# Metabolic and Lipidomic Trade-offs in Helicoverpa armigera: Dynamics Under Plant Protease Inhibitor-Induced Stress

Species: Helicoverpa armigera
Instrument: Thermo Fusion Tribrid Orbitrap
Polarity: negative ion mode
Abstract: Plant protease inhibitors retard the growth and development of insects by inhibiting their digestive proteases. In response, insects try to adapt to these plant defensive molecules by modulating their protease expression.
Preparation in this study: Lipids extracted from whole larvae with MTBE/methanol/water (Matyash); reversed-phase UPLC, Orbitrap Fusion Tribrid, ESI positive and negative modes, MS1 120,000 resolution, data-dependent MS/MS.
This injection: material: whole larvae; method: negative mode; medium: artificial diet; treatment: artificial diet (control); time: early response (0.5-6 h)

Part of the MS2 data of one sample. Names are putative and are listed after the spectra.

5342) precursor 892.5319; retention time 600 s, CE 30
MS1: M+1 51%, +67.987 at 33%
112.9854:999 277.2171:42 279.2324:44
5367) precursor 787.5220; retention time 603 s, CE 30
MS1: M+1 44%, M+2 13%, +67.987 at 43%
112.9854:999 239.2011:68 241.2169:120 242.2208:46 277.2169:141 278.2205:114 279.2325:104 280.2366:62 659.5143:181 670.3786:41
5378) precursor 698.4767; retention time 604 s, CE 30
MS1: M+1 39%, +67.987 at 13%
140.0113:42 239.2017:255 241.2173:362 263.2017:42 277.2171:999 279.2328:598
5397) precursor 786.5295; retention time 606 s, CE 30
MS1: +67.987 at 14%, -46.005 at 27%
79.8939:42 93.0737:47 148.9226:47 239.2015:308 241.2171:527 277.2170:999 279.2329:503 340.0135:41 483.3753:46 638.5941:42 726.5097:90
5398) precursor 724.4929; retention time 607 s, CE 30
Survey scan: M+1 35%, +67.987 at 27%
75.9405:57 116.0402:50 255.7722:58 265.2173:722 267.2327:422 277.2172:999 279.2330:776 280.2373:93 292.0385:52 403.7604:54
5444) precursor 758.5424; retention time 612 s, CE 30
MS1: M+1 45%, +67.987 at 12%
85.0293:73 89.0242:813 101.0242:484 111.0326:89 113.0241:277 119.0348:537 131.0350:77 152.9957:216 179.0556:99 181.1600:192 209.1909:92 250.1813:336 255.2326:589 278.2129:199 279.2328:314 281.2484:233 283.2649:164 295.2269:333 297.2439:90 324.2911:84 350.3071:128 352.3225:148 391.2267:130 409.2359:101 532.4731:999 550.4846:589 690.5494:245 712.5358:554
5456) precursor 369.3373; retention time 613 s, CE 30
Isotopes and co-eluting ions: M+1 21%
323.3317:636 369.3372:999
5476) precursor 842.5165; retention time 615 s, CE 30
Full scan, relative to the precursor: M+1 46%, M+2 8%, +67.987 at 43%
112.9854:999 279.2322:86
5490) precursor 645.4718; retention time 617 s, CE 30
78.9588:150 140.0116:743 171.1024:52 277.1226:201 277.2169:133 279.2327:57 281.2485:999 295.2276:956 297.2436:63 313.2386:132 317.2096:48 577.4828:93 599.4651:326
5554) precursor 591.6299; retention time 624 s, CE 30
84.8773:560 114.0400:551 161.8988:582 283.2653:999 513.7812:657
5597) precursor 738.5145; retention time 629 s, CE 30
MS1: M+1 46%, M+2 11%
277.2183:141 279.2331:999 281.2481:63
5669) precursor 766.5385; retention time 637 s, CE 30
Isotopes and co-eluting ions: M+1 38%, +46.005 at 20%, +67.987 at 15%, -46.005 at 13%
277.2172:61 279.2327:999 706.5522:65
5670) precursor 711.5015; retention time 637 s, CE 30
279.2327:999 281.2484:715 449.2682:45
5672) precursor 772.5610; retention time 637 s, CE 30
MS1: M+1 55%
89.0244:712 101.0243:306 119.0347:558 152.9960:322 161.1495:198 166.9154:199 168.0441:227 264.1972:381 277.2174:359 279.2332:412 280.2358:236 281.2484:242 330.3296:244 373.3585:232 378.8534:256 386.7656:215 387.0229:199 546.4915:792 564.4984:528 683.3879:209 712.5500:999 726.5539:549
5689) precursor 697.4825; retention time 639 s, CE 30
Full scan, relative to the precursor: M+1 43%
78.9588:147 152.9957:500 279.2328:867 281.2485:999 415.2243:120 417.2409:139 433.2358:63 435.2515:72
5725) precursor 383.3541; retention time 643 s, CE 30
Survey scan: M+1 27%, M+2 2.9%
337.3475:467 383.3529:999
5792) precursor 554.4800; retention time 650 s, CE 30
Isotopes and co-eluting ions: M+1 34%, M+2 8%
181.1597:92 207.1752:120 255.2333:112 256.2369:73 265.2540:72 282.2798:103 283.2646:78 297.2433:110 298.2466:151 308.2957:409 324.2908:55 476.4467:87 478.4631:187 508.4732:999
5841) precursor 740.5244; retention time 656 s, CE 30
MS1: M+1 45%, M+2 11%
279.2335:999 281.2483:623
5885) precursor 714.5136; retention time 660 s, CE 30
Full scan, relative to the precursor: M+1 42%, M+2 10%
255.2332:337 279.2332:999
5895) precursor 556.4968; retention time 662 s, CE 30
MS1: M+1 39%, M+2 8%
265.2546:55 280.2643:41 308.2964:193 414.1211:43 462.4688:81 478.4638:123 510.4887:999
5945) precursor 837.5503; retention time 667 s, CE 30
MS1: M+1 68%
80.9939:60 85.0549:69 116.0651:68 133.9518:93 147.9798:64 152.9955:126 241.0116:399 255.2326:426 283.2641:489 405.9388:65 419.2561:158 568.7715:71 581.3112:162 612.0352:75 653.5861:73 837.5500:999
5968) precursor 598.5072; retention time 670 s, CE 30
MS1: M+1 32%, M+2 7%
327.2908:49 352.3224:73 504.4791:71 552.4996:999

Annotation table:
5342 (892.5319): Composition C46H80NNaO12P-; not identified further. Another ion of the same compound would help confirm this. (p = 0.96).
Fragment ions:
- 279.2324 C18H31O2-
- 277.2171 C18H29O2-
- 112.9854 C2H2NaO4-
5367 (787.5220): Composition C39H77N2NaO10P-; not identified further. Another ion of the same compound would help confirm this. (p = 0.97).
Fragment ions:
- 279.2325 C18H31O2-
- 277.2169 C18H29O2-
- 241.2169 C15H29O2-
- 239.2011 C15H27O2-
- 112.9854 C2H2NaO4-
5378 (698.4767): [M-H]- of PE 33:3, C38H70NO8P (rule-based lipid annotation).
Fragment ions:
- 279.2328 C18H31O2-
- 277.2171 C18H29O2-
- 263.2017 C17H27O2-
- 241.2173 C15H29O2-
- 239.2017 C15H27O2-
- 140.0113 C2H7NO4P-
5397 (786.5295): Level 3: PC 33:3 | C41H76NO8P | [M+HCOO]-. Sum composition; the individual chains are not resolved.
Fragment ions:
- 726.5097 C40H73NO8P- loss of C2H4O2
- 279.2329 C18H31O2-
- 277.2170 C18H29O2-
- 241.2171 C15H29O2-
- 239.2015 C15H27O2-
5398 (724.4929): Likely formula C40H72NO8P ([M-H]-, ion C40H71NO8P-). Class: Glycerophospholipids.
Fragment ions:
- 279.2330 C18H31O2-
- 277.2172 C18H29O2-
- 267.2327 C17H31O2-
- 265.2173 C17H29O2-
5444 (758.5424): Composition C41H76NO11-; not identified further. (p = 0.98).
Fragment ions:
- 712.5358 C40H74NO9- loss of CH2O2
- 550.4846 C34H64NO4-
- 532.4731 C34H62NO3-
- 409.2359 C26H33O4-
- 391.2267 C26H31O3-
- 352.3225 C22H42NO2-
- 350.3071 C22H40NO2-
- 324.2911 C20H38NO2-
- 297.2439 C18H33O3-
- 295.2269 C18H31O3-
- 283.2649 C18H35O2-
- 281.2484 C18H33O2-
- 279.2328 C18H31O2-
- 278.2129 C17H28NO2-
- 255.2326 C16H31O2-
- 250.1813 C15H24NO2-
- 209.1909 C14H25O-
- 181.1600 C12H21O-
- 179.0556 C6H11O6-
- 131.0350 C5H7O4-
- 119.0348 C4H7O4-
- 113.0241 C5H5O3-
- 101.0242 C4H5O3-
- 89.0242 C3H5O3-
- 85.0293 C4H5O2-
5456 (369.3373): Composition C23H45O3-; not identified further. Class: Fatty Acyls. (p = 0.99).
Fragment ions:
- 369.3372 C23H45O3- precursor
- 323.3317 C22H43O- loss of CH2O2
5476 (842.5165): Composition C42H78NNaO12P-; not identified further. Another ion of the same compound would help confirm this. (p = 0.91).
Fragment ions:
- 279.2322 C18H31O2-
- 112.9854 C2H2NaO4-
5490 (645.4718): Composition C37H66NaO7-; not identified further. Class: Fatty Acyls. Another ion of the same compound would help confirm this. (p = 0.98).
Fragment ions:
- 599.4651 C36H64NaO5- loss of CH2O2
- 317.2096 C18H30NaO3-
- 313.2386 C18H33O4-
- 297.2436 C18H33O3-
- 295.2276 C18H31O3-
- 281.2485 C18H33O2-
- 279.2327 C18H31O2-
- 277.2169 C18H29O2-
- 171.1024 C9H15O3-
- 140.0116 C6H4O4-•
5554 (591.6299): Unknown.
5597 (738.5145): Likely formula C41H74NO8P ([M-H]-, ion C41H73NO8P-). Class: Glycerophospholipids. (p = 0.98).
Fragment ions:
- 281.2481 C18H33O2-
- 279.2331 C18H31O2-
- 277.2183 C18H29O2-
5669 (766.5385): Composition C43H77NO8P-; not identified further. Class: Glycerophospholipids. (p = 0.97).
Fragment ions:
- 279.2327 C18H31O2-
- 277.2172 C18H29O2-
5670 (711.5015): Likely formula C40H73O8P ([M-H]-, ion C40H72O8P-). Class: Glycerophospholipids.
Fragment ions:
- 449.2682 C22H42O7P-
- 281.2484 C18H33O2-
- 279.2327 C18H31O2-
Chance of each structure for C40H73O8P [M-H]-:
- 0.10 CCCCCC=CCC=CCCCCCCCC(=O)OCC(COP(=O)(O)OC)OC(=O)CCCCCCCC=CCCCCCCCC (in silico)
- 0.04 CCCCCC=CCC=CCCCCCCCCCC(=O)OC(COC(=O)CCCCCCCC=CCCCCCC)COP(=O)(O)OC
- 0.03 CCCCCC=CCC=CCCCCCCCC(=O)OC(COC(=O)CCCCCCCC=CCCCCCCC)COP(=O)(O)OCC
- 0.83 not listed
5672 (772.5610): Composition C42H78NO11-; not identified further. (p = 0.93).
Fragment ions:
- 726.5539 C41H76NO9- loss of CH2O2
- 712.5500 C41H76O9-•
- 564.4984 C35H66NO4-
- 546.4915 C35H64NO3-
- 330.3296 C24H42-•
- 281.2484 C18H33O2-
- 279.2332 C18H31O2-
- 277.2174 C18H29O2-
- 264.1972 C16H26NO2-
- 119.0347 C4H7O4-
- 101.0243 C4H5O3-
- 89.0244 C3H5O3-
5689 (697.4825): Level 3: PA 18:1_18:2 | C39H71O8P | [M-H]-. Chain lengths come from the fragments; sn-positions and double-bond positions are open.
Fragment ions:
- 435.2515 C21H40O7P-
- 433.2358 C21H38O7P-
- 417.2409 C21H38O6P-
- 415.2243 C21H36O6P-
- 281.2485 C18H33O2-
- 279.2328 C18H31O2-
- 152.9957 C3H6O5P-
- 78.9588 O3P-
5725 (383.3541): Composition C24H47O3-; not identified further. Class: Fatty Acyls.
Fragment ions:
- 383.3529 C24H47O3- precursor
- 337.3475 C23H45O- loss of CH2O2
5792 (554.4800): Composition C33H64NO5-; not identified further. (p = 1.00).
Fragment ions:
- 508.4732 C32H62NO3- loss of CH2O2
- 478.4631 C31H60NO2- loss of C2H4O3
- 476.4467 C31H58NO2- loss of C2H6O3
- 324.2908 C20H38NO2-
- 308.2957 C20H38NO-
- 297.2433 C18H33O3-
- 283.2646 C18H35O2-
- 282.2798 C18H36NO-
- 265.2540 C18H33O-
- 255.2333 C16H31O2-
- 207.1752 C14H23O-
- 181.1597 C12H21O-
5841 (740.5244): Lipid: PE 18:1_18:2 (C41H76NO8P, [M-H]-).
Fragment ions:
- 281.2483 C18H33O2-
- 279.2335 C18H31O2-
5885 (714.5136): Composition C39H73NO8P-; not identified further. Class: Glycerophospholipids. (p = 1.00).
Fragment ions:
- 279.2332 C18H31O2-
- 255.2332 C16H31O2-
5895 (556.4968): Composition C33H66NO5-; not identified further. (p = 0.99).
Fragment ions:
- 510.4887 C32H64NO3- loss of CH2O2
- 478.4638 C31H60NO2- loss of C2H6O3
- 462.4688 C31H60NO- loss of C2H6O4
- 308.2964 C20H38NO-
- 280.2643 C18H34NO-
- 265.2546 C18H33O-
5945 (837.5503): Head-group and chain ions give phosphatidylinositol: PI 16:0_18:0, C43H83O13P, [M-H]-. The spectrum gives chain length, not branching or attachment site.
Fragment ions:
- 837.5500 C43H82O13P- precursor
- 581.3112 C27H50O11P-
- 419.2561 C21H40O6P-
- 283.2641 C18H35O2-
- 255.2326 C16H31O2-
- 241.0116 C6H10O8P-
- 152.9955 C3H6O5P-
5968 (598.5072): Composition C35H68NO6-; not identified further.
Fragment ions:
- 552.4996 C34H66NO4- loss of CH2O2
- 504.4791 C33H62NO2- loss of C2H6O4
- 352.3224 C22H42NO2-
- 327.2908 C20H39O3-
